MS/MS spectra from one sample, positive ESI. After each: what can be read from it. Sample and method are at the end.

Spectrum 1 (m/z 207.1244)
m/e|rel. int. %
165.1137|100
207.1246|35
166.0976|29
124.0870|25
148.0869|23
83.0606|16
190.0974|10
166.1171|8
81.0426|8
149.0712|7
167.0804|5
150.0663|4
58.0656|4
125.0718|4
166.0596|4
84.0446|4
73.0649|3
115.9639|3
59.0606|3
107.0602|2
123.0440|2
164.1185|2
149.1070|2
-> C10H15N4O+; most likely C10H14N4O as [M+H]+. No structure assigned. Estimated probability 0.76. Retention time: 452 s.
Peaks: 207.1246 C10H15N4O+ precursor; 190.0974 C10H12N3O+ (loss of NH3); 166.0976 C8H12N3O+ (loss of C2H3N); 165.1137 C8H13N4+ (loss of C2H2O); 150.0663 C7H8N3O+ (loss of C3H7N); 149.0712 C8H9N2O+ (loss of C2H6N2); 148.0869 C8H10N3+ (loss of C2H5NO); 124.0870 C6H10N3+ (loss of C4H5NO); 83.0606 C4H7N2+; 58.0656 C3H8N+

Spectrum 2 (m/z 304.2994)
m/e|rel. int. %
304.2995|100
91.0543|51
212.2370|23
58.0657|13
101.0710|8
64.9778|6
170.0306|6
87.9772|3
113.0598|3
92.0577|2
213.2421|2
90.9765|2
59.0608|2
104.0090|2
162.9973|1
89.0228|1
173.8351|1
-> Benzododecinium, CCCCCCCCCCCC[N+](C)(C)Cc1ccccc1 or a close isomer (C21H38N, [M]+). Class: Benzene and substituted derivatives. Estimated probability 0.97. Retention time: 457 s.
Chance of each structure for C21H38N [M]+: Benzododecinium, CCCCCCCCCCCC[N+](C)(C)Cc1ccccc1, p=0.97; something else, p=0.03
Peaks: 304.2995 C21H38N+ precursor; 212.2370 C14H30N+ (loss of C7H8); 91.0543 C7H7+; 58.0657 C3H8N+

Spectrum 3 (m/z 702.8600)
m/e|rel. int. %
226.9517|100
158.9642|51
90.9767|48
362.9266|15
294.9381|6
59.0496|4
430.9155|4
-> Unassigned. Retention time: 460 s.

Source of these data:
Organism: Homo sapiens
MS platform: Q Exactive
Sample metadata: extract: ethanol-water (9:1); material: arm skin swab; method: C18 reverse phase, positive ESI, Q Exactive; time: day 6
Repository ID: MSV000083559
